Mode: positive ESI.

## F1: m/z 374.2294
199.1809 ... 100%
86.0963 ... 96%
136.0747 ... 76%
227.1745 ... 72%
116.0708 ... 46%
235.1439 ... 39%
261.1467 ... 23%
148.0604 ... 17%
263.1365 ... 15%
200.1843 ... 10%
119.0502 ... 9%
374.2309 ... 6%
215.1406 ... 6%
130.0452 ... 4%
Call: Ion C17H32N3O6+, likely [M+H]+ of C17H31N3O6; structure open. (p = 0.98). RT 1.7 min.
Annotated peaks: 374.2309 = C17H32N3O6+ precursor; 227.1745 = C12H23N2O2+ (C5H9NO4 lost); 199.1809 = C11H23N2O+ (C6H9NO5 lost); 148.0604 = C5H10NO4+; 136.0747 = C8H10NO+; 116.0708 = C5H10NO2+; 86.0963 = C5H12N+
Candidates for C17H31N3O6 [M+H]+, with the chance of each: Leu-Leu-Glu, CC(C)CC(N)C(=O)NC(CC(C)C)C(=O)NC(CCC(=O)O)C(=O)O, p=9%; Leu-Ile-Glu, CCC(C)C(NC(=O)C(N)CC(C)C)C(=O)NC(CCC(=O)O)C(=O)O, p=6%; Ile-Leu-Glu, CCC(C)C(N)C(=O)NC(CC(C)C)C(=O)NC(CCC(=O)O)C(=O)O, p=5%; Ile-Ile-Glu, CCC(C)C(N)C(=O)NC(C(=O)NC(CCC(=O)O)C(=O)O)C(C)CC, p=4%; not listed, p=76%

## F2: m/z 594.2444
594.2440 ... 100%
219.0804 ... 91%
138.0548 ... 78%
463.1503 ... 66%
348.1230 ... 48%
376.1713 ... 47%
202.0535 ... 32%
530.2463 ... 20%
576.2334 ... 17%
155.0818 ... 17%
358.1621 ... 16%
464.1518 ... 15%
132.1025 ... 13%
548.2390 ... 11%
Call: Ion C23H40N5O11S+, likely [M+H]+ of C23H39N5O11S; structure open. (p = 0.97). RT 1.5 min.
Annotated peaks: 594.2440 = C23H40N5O11S+ precursor; 576.2334 = C23H38N5O10S+ (H2O lost); 548.2390 = C22H38N5O9S+ (CH2O2 lost); 376.1713 = C15H26N3O8+; 202.0535 = C8H12NO3S+; 155.0818 = C7H11N2O2+; 138.0548 = C7H8NO2+; 132.1025 = C6H14NO2+

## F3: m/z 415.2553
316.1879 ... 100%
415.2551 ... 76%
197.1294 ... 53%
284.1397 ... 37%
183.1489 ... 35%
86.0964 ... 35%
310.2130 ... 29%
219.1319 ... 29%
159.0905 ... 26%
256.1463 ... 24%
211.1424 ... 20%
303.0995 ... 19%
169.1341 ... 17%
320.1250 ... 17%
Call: Ion C19H35N4O6+, likely [M+H]+ of C19H34N4O6; structure open. Likely class: Polypeptides. (p = 0.97). RT 1.8 min.
Annotated peaks: 415.2551 = C19H35N4O6+ precursor; 310.2130 = C16H28N3O3+ (C3H7NO3 lost); 284.1397 = C16H18N3O2+ (C3H17NO4 lost); 256.1463 = C17H20O2+•; 197.1294 = C10H17N2O2+; 183.1489 = C10H19N2O+; 169.1341 = C9H17N2O+; 159.0905 = C10H11N2+; 86.0964 = C5H12N+

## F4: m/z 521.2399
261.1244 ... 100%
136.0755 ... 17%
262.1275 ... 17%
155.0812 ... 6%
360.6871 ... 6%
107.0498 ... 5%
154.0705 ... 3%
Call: The ion is C28H33N4O6+. (p = 1.00). RT 1.6 min.
Annotated peaks: 261.1244 = C14H17N2O3+; 155.0812 = C7H11N2O2+; 136.0755 = C8H10NO+; 107.0498 = C7H7O+

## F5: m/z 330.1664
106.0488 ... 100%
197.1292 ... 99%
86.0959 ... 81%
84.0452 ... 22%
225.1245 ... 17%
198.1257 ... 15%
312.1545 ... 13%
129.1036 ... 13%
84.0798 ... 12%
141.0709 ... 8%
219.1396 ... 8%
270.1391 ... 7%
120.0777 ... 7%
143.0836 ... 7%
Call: The ion is C14H24N3O6+. Likely class: Carboxylic acids and derivatives. (p = 1.00). RT 1.5 min.
Annotated peaks: 312.1545 = C14H22N3O5+ (H2O lost); 225.1245 = C11H17N2O3+ (C3H7NO3 lost); 197.1292 = C10H17N2O2+ (C4H7NO4 lost); 106.0488 = C3H8NO3+; 86.0959 = C5H12N+; 84.0798 = C5H10N+; 84.0452 = C4H6NO+
Candidates, with the chance of each: Glu-Leu-Ser, CC(C)CC(NC(=O)C(N)CCC(=O)O)C(=O)NC(CO)C(=O)O as [M+H-H2O]+, p=12%; CC(C)CC(NC(=O)C1CCC(=O)N1)C(=O)NC(CO)C(=O)O as [M+H]+ (in silico), p=7%; Glu-Ile-Ser, CCC(C)C(NC(=O)C(N)CCC(=O)O)C(=O)NC(CO)C(=O)O as [M+H-H2O]+, p=4%; not listed, p=77%

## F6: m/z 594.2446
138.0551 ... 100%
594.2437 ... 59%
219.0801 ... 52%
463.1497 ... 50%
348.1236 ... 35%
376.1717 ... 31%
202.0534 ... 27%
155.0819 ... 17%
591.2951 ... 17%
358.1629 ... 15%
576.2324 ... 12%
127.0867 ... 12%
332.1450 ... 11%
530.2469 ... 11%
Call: Ion C23H40N5O11S+, likely [M+H]+ of C23H39N5O11S; structure open. (p = 0.98). RT 1.6 min.
Annotated peaks: 594.2437 = C23H40N5O11S+ precursor; 576.2324 = C23H38N5O10S+ (H2O lost); 463.1497 = C17H27N4O9S+ (C6H13NO2 lost); 376.1717 = C15H26N3O8+; 332.1450 = C13H22N3O7+; 202.0534 = C8H12NO3S+; 155.0819 = C7H11N2O2+; 138.0551 = C7H8NO2+; 127.0867 = C6H11N2O+

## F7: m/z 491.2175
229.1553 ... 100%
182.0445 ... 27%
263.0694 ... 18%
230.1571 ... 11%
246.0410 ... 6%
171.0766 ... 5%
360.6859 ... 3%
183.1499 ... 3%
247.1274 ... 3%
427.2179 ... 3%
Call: Ion C20H35N4O8S+, likely [M+H]+ of C20H34N4O8S; structure open. (p = 0.98). RT 1.5 min.
Annotated peaks: 229.1553 = C11H21N2O3+; 182.0445 = C8H8NO4+; 171.0766 = C7H11N2O3+

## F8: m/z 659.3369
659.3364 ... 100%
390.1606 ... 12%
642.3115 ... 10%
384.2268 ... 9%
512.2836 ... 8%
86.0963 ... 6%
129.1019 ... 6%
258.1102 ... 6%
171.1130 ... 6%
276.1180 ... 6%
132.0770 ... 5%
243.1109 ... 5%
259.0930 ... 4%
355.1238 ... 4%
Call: Ion C27H47N8O11+, likely [M+H]+ of C27H46N8O11; structure open. (p = 0.96). RT 1.8 min.
Annotated peaks: 659.3364 = C27H47N8O11+ precursor; 642.3115 = C27H44N7O11+ (NH3 lost); 390.1606 = C14H24N5O8+; 384.2268 = C22H30N3O3+; 276.1180 = C10H18N3O6+; 258.1102 = C11H12N7O+; 243.1109 = C10H11N8+; 171.1130 = C8H15N2O2+; 132.0770 = C4H10N3O2+; 129.1019 = C6H13N2O+; 86.0963 = C5H12N+

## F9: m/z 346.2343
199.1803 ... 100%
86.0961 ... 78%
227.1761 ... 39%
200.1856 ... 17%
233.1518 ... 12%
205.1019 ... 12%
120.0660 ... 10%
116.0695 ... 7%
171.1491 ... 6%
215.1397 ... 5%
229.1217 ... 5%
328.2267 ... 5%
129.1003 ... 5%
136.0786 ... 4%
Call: Ion C16H32N3O5+, likely [M+H]+ of C16H31N3O5; structure open. Likely class: Polypeptides. (p = 0.94). RT 1.9 min.
Annotated peaks: 233.1518 = C13H19N3O+•; 227.1761 = C12H23N2O2+ (C4H9NO3 lost); 215.1397 = C10H19N2O3+ (C6H13NO2 lost); 199.1803 = C11H23N2O+ (C5H9NO4 lost); 171.1491 = C9H19N2O+ (C7H13NO4 lost); 120.0660 = C4H10NO3+; 116.0695 = C5H10NO2+; 86.0961 = C5H12N+

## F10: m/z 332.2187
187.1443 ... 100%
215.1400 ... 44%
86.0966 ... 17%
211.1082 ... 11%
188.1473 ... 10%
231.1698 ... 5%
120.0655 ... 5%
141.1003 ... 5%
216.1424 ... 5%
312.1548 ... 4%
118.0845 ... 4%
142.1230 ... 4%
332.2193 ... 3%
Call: Ion C15H30N3O5+, likely [M+H]+ of C15H29N3O5; structure open. (p = 0.99). RT 2.0 min.
Annotated peaks: 332.2193 = C15H30N3O5+ precursor; 231.1698 = C11H23N2O3+ (C4H7NO2 lost); 215.1400 = C10H19N2O3+ (C5H11NO2 lost); 187.1443 = C9H19N2O2+ (C6H11NO3 lost); 120.0655 = C4H10NO3+; 86.0966 = C5H12N+
Candidates for C15H29N3O5 [M+H]+, with the chance of each: Thr-Ile-Val, CCC(C)C(NC(=O)C(N)C(C)O)C(=O)NC(C(=O)O)C(C)C, p=13%; Thr-Leu-Val, CC(C)CC(NC(=O)C(N)C(C)O)C(=O)NC(C(=O)O)C(C)C, p=12%; not listed, p=75%

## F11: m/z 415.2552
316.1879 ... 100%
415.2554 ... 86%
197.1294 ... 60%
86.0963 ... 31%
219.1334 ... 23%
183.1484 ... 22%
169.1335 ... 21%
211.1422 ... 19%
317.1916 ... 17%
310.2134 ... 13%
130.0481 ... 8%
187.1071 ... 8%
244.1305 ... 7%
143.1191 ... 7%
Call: Ion C19H35N4O6+, likely [M+H]+ of C19H34N4O6; structure open. (p = 0.95). RT 1.8 min.
Annotated peaks: 310.2134 = C16H28N3O3+ (C3H7NO3 lost); 219.1334 = C9H19N2O4+ (C10H16N2O2 lost); 197.1294 = C10H17N2O2+; 187.1071 = C8H15N2O3+; 183.1484 = C10H19N2O+; 169.1335 = C9H17N2O+; 86.0963 = C5H12N+

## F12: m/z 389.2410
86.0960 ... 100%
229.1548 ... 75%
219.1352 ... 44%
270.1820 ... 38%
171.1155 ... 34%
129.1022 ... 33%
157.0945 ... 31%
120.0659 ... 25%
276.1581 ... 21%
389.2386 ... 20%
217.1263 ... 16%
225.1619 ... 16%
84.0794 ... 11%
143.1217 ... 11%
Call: Ion C17H33N4O6+, likely [M+H]+ of C17H32N4O6; structure open. Likely class: Polypeptides. (p = 0.97). RT 1.8 min.
Annotated peaks: 389.2386 = C17H33N4O6+ precursor; 276.1581 = C16H22NO3+ (CH11N3O3 lost); 270.1820 = C13H24N3O3+ (C4H9NO3 lost); 229.1548 = C11H21N2O3+ (C6H12N2O3 lost); 219.1352 = C9H19N2O4+ (C8H14N2O2 lost); 129.1022 = C6H13N2O+; 120.0659 = C4H10NO3+; 86.0960 = C5H12N+

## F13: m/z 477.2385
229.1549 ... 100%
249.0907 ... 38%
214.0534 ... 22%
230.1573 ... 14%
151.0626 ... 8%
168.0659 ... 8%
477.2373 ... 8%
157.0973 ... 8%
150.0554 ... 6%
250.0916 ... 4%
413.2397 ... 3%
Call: Ion C20H37N4O7S+, likely [M+H]+ of C20H36N4O7S; structure open. (p = 0.92). RT 1.9 min.
Annotated peaks: 477.2373 = C20H37N4O7S+ precursor; 229.1549 = C11H21N2O3+; 214.0534 = C9H12NO3S+; 168.0659 = C8H10NO3+; 157.0973 = C7H13N2O2+; 150.0554 = C8H8NO2+
Candidates for C20H36N4O7S [M+H]+, with the chance of each: CCC(C)C(NC(=O)C1CCCN1C(=O)C(CCS(C)=O)NC(=O)C(N)C(C)O)C(=O)O (in silico), p=8%; CC(C)CC(NC(=O)C1CCCN1C(=O)C(CCS(C)=O)NC(=O)C(N)C(C)O)C(=O)O (in silico), p=3%; not listed, p=89%

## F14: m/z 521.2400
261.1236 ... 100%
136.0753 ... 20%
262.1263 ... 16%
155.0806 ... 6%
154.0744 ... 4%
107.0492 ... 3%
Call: The ion is C28H33N4O6+. (p = 1.00). RT 1.6 min.
Annotated peaks: 261.1236 = C14H17N2O3+; 155.0806 = C7H11N2O2+; 136.0753 = C8H10NO+

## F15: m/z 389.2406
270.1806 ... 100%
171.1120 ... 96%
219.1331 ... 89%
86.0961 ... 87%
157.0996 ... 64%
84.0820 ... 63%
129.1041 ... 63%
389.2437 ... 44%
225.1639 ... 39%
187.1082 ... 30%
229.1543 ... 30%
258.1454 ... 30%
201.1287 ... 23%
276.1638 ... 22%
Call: Ion C17H33N4O6+, likely [M+H]+ of C17H32N4O6; structure open. (p = 0.95). RT 1.8 min.
Annotated peaks: 389.2437 = C17H33N4O6+ precursor; 270.1806 = C13H24N3O3+ (C4H9NO3 lost); 258.1454 = C11H20N3O4+ (C6H13NO2 lost); 229.1543 = C11H21N2O3+ (C6H12N2O3 lost); 219.1331 = C9H19N2O4+ (C8H14N2O2 lost); 187.1082 = C8H15N2O3+; 171.1120 = C8H15N2O2+; 86.0961 = C5H12N+

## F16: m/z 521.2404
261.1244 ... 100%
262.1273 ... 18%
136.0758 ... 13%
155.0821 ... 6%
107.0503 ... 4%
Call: The ion is C28H33N4O6+. Likely class: Carboxylic acids and derivatives. (p = 1.00). RT 1.5 min.
Annotated peaks: 261.1244 = C14H17N2O3+; 155.0821 = C7H11N2O2+; 136.0758 = C8H10NO+

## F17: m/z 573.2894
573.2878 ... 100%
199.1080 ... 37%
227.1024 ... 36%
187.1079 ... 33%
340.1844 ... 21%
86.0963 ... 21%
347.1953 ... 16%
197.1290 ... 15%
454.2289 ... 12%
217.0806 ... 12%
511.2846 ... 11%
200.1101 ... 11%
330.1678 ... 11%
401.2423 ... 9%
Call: Ion C24H41N6O10+, likely [M+H]+ of C24H40N6O10; structure open. (p = 0.95). RT 1.7 min.
Annotated peaks: 573.2878 = C24H41N6O10+ precursor; 454.2289 = C20H32N5O7+ (C4H9NO3 lost); 347.1953 = C19H27N2O4+; 199.1080 = C9H15N2O3+; 197.1290 = C10H17N2O2+; 187.1079 = C8H15N2O3+; 86.0963 = C5H12N+
Candidates for C24H40N6O10 [M+H]+, with the chance of each: CC(C)CC(NC(=O)C(CCC(=O)O)NC(=O)C1CCCN1)C(=O)NC(CC(N)=O)C(=O)NC(C(=O)O)C(C)O (in silico), p=11%; not listed, p=89%

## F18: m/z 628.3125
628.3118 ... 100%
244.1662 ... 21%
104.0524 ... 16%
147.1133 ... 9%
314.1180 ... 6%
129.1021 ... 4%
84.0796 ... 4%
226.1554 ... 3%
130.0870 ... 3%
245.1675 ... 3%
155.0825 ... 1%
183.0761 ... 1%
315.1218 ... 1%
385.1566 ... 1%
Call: Ion C27H46N7O8S+, likely [M+H]+ of C27H45N7O8S; structure open. (p = 0.97). RT 1.6 min.
Annotated peaks: 628.3118 = C27H46N7O8S+ precursor; 244.1662 = C11H22N3O3+; 226.1554 = C11H20N3O2+; 183.0761 = C8H11N2O3+; 147.1133 = C6H15N2O2+; 130.0870 = C6H12NO2+; 129.1021 = C6H13N2O+; 104.0524 = C4H10NS+
Candidates for C27H45N7O8S [M+H]+, with the chance of each: CSCCC(NC(=O)C(C)NC(=O)C1CCC(=O)N1)C(=O)NC(C)C(=O)N1CCCC1C(=O)NC(CCCCN)C(=O)O (in silico), p=20%; not listed, p=80%

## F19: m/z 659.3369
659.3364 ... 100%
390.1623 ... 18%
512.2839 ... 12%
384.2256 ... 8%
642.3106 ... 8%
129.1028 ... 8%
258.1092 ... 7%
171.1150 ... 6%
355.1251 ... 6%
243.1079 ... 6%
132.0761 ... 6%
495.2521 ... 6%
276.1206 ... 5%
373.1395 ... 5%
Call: Ion C27H47N8O11+, likely [M+H]+ of C27H46N8O11; structure open. (p = 0.97). RT 1.8 min.
Annotated peaks: 659.3364 = C27H47N8O11+ precursor; 642.3106 = C27H44N7O11+ (NH3 lost); 390.1623 = C14H24N5O8+; 132.0761 = C4H10N3O2+; 129.1028 = C6H13N2O+

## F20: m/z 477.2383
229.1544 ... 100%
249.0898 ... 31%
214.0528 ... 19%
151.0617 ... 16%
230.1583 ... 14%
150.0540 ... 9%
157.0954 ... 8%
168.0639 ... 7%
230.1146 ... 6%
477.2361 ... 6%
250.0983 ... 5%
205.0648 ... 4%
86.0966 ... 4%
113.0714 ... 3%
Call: The ion is C20H37N4O7S+. (p = 0.95). RT 1.9 min.
Annotated peaks: 477.2361 = C20H37N4O7S+ precursor; 250.0983 = C15H12N3O+; 229.1544 = C11H21N2O3+; 214.0528 = C9H12NO3S+; 151.0617 = C6H7N4O+; 150.0540 = C8H8NO2+; 86.0966 = C5H12N+

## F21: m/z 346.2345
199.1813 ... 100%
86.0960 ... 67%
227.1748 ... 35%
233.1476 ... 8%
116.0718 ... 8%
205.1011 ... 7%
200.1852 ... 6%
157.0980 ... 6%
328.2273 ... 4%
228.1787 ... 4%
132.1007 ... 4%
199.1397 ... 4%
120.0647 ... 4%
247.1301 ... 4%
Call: Ion C16H32N3O5+, likely [M+H]+ of C16H31N3O5; structure open. (p = 0.95). RT 1.9 min.
Annotated peaks: 227.1748 = C12H23N2O2+ (C4H9NO3 lost); 199.1813 = C11H23N2O+ (C5H9NO4 lost); 157.0980 = C7H13N2O2+ (C9H19NO3 lost); 86.0960 = C5H12N+

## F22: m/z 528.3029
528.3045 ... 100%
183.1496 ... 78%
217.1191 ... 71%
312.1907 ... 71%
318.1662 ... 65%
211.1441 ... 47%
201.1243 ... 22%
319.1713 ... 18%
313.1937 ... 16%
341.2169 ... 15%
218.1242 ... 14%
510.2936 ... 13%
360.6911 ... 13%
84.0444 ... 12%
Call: Ion C24H42N5O8+, likely [M+H]+ of C24H41N5O8; structure open. Likely class: Polypeptides. (p = 0.96). RT 2.0 min.
Annotated peaks: 528.3045 = C24H42N5O8+ precursor; 510.2936 = C24H40N5O7+ (H2O lost); 318.1662 = C13H24N3O6+; 312.1907 = C15H26N3O4+; 217.1191 = C9H17N2O4+; 211.1441 = C11H19N2O2+; 201.1243 = C9H17N2O3+; 183.1496 = C10H19N2O+; 84.0444 = C4H6NO+
Candidates for C24H41N5O8 [M+H]+, with the chance of each: CCC(C)C(NC(=O)C1CCCN1)C(=O)NC(C(=O)N1CCCC1C(=O)NC(C(=O)O)C(C)O)C(C)O (in silico), p=8%; CC(C)CC(NC(=O)C1CCCN1)C(=O)NC(C(=O)N1CCCC1C(=O)NC(C(=O)O)C(C)O)C(C)O (in silico), p=5%; not listed, p=87%

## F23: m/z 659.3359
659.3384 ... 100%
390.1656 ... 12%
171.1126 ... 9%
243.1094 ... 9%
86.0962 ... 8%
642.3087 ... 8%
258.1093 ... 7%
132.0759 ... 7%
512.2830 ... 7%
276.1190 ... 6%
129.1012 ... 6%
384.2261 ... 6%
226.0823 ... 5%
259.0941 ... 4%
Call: Ion C27H47N8O11+, likely [M+H]+ of C27H46N8O11; structure open. (p = 0.94). RT 1.8 min.
Annotated peaks: 659.3384 = C27H47N8O11+ precursor; 642.3087 = C27H44N7O11+ (NH3 lost); 390.1656 = C19H24N3O6+; 259.0941 = C11H11N6O2+; 171.1126 = C8H15N2O2+; 132.0759 = C4H10N3O2+; 86.0962 = C5H12N+

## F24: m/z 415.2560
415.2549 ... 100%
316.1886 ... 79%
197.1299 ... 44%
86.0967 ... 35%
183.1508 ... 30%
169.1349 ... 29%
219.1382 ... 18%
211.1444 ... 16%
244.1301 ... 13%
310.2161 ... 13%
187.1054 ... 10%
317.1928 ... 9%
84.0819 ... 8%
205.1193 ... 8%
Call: Ion C19H35N4O6+, likely [M+H]+ of C19H34N4O6; structure open. Likely class: Polypeptides. (p = 0.92). RT 1.8 min.
Annotated peaks: 415.2549 = C19H35N4O6+ precursor; 219.1382 = C14H19O2+ (C5H16N4O4 lost); 211.1444 = C11H19N2O2+; 205.1193 = C8H17N2O4+; 86.0967 = C5H12N+
Candidates for C19H34N4O6 [M+H]+, with the chance of each: CC(C)CC(NC(=O)C1CCCN1C(=O)C(N)C(C)C)C(=O)NC(CO)C(=O)O (in silico), p=7%; CCC(C)C(NC(=O)C1CCCN1C(=O)C(N)C(C)C)C(=O)NC(CO)C(=O)O (in silico), p=5%; not listed, p=88%

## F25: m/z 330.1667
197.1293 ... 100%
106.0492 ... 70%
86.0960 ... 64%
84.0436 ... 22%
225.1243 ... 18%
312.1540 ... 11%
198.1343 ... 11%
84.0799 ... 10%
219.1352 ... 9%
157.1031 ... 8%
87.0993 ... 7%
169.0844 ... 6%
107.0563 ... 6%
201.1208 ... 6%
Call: The ion is C14H24N3O6+. (p = 1.00). RT 1.5 min.
Annotated peaks: 312.1540 = C14H22N3O5+ (H2O lost); 225.1243 = C11H17N2O3+ (C3H7NO3 lost); 219.1352 = C9H19N2O4+ (C5H5NO2 lost); 197.1293 = C10H17N2O2+ (C4H7NO4 lost); 106.0492 = C3H8NO3+; 86.0960 = C5H12N+; 84.0799 = C5H10N+; 84.0436 = C4H6NO+
Candidates, with the chance of each: Glu-Leu-Ser, CC(C)CC(NC(=O)C(N)CCC(=O)O)C(=O)NC(CO)C(=O)O as [M+H-H2O]+, p=12%; CC(C)CC(NC(=O)C1CCC(=O)N1)C(=O)NC(CO)C(=O)O as [M+H]+ (in silico), p=7%; Glu-Ile-Ser, CCC(C)C(NC(=O)C(N)CCC(=O)O)C(=O)NC(CO)C(=O)O as [M+H-H2O]+, p=4%; not listed, p=77%

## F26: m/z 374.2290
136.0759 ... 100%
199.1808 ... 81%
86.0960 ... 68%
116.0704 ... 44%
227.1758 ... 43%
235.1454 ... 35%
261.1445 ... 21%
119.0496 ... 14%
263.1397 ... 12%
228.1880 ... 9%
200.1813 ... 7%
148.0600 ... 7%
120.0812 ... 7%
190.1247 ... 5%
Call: Ion C17H32N3O6+, likely [M+H]+ of C17H31N3O6; structure open. (p = 0.97). RT 1.7 min.
Annotated peaks: 263.1397 = C14H19N2O3+ (C3H13NO3 lost); 261.1445 = C11H21N2O5+ (C6H11NO lost); 227.1758 = C12H23N2O2+ (C5H9NO4 lost); 199.1808 = C11H23N2O+ (C6H9NO5 lost); 148.0600 = C5H10NO4+; 136.0759 = C8H10NO+; 120.0812 = C8H10N+; 119.0496 = C8H7O+; 116.0704 = C5H10NO2+; 86.0960 = C5H12N+
Candidates for C17H31N3O6 [M+H]+, with the chance of each: Leu-Leu-Glu, CC(C)CC(N)C(=O)NC(CC(C)C)C(=O)NC(CCC(=O)O)C(=O)O, p=9%; Leu-Ile-Glu, CCC(C)C(NC(=O)C(N)CC(C)C)C(=O)NC(CCC(=O)O)C(=O)O, p=6%; Ile-Leu-Glu, CCC(C)C(N)C(=O)NC(CC(C)C)C(=O)NC(CCC(=O)O)C(=O)O, p=5%; Ile-Ile-Glu, CCC(C)C(N)C(=O)NC(C(=O)NC(CCC(=O)O)C(=O)O)C(C)CC, p=4%; not listed, p=76%

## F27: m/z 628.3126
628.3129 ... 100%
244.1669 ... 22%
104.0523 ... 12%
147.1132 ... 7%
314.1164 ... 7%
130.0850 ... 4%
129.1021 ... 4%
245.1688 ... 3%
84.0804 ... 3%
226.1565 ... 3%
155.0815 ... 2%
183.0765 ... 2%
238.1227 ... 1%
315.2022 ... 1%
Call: Ion C27H46N7O8S+, likely [M+H]+ of C27H45N7O8S; structure open. (p = 0.97). RT 1.6 min.
Annotated peaks: 628.3129 = C27H46N7O8S+ precursor; 315.2022 = C14H27N4O4+; 183.0765 = C8H11N2O3+; 155.0815 = C7H11N2O2+; 147.1132 = C6H15N2O2+; 129.1021 = C6H13N2O+; 104.0523 = C4H10NS+; 84.0804 = C5H10N+
Candidates for C27H45N7O8S [M+H]+, with the chance of each: CSCCC(NC(=O)C(C)NC(=O)C1CCC(=O)N1)C(=O)NC(C)C(=O)N1CCCC1C(=O)NC(CCCCN)C(=O)O (in silico), p=20%; not listed, p=80%

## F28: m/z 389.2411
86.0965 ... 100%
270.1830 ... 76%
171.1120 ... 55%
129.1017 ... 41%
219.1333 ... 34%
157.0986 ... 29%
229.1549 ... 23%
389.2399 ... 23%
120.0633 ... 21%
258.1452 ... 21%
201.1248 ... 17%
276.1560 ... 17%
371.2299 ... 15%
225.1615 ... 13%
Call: Ion C17H33N4O6+, likely [M+H]+ of C17H32N4O6; structure open. (p = 0.98). RT 1.8 min.
Annotated peaks: 389.2399 = C17H33N4O6+ precursor; 371.2299 = C17H31N4O5+ (H2O lost); 276.1560 = C11H22N3O5+ (C6H11NO lost); 258.1452 = C11H20N3O4+ (C6H13NO2 lost); 229.1549 = C11H21N2O3+ (C6H12N2O3 lost); 219.1333 = C9H19N2O4+ (C8H14N2O2 lost); 201.1248 = C12H15N3+•; 171.1120 = C8H15N2O2+; 129.1017 = C6H13N2O+; 86.0965 = C5H12N+

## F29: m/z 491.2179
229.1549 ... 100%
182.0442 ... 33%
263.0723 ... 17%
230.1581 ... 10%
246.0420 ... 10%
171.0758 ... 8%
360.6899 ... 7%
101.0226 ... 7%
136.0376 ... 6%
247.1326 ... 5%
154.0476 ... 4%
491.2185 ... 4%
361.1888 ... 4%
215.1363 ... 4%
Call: Ion C20H35N4O8S+, likely [M+H]+ of C20H34N4O8S; structure open. (p = 0.96). RT 1.5 min.
Annotated peaks: 491.2185 = C20H35N4O8S+ precursor; 247.1326 = C15H19O3+; 246.0420 = C9H12NO5S+; 229.1549 = C11H21N2O3+; 182.0442 = C8H8NO4+; 171.0758 = C7H11N2O3+; 101.0226 = C4H5O3+

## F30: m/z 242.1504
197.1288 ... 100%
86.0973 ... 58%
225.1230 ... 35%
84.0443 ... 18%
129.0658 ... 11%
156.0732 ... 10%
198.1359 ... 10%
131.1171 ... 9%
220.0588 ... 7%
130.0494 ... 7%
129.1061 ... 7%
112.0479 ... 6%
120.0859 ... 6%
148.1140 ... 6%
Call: Ion C11H20N3O3+, likely [M+H]+ of C11H19N3O3; structure open. (p = 0.92). RT 1.5 min.
Annotated peaks: 225.1230 = C11H17N2O3+ (NH3 lost); 197.1288 = C10H17N2O2+ (CH3NO lost); 131.1171 = C6H15N2O+ (C5H5NO2 lost); 130.0494 = C5H8NO3+ (C6H12N2 lost); 129.0658 = C5H9N2O2+ (C6H11NO lost); 86.0973 = C5H12N+ (C6H8N2O3 lost); 84.0443 = C4H6NO+ (C7H14N2O2 lost)
Candidates for C11H19N3O3 [M+H]+, with the chance of each: CCC(C)C(NC(=O)C1CCC(=O)N1)C(N)=O (in silico), p=8%; CC(C)CC(NC(=O)C1CCC(=O)N1)C(N)=O, p=4%; CCCCC(NC(=O)C1CCC(=O)N1)C(N)=O, p=3%; not listed, p=85%

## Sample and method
Organism or sample type: Escherichia coli
MS platform: maXis 4G
Preparation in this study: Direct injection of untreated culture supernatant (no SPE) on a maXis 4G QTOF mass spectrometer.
Extract: untreated, no SPE
Method: direct injection, maXis 4G
Material: culture supernatant
Setting: American Gut bloom isolates
Project: AMG Bloom Attack untreated supernatant
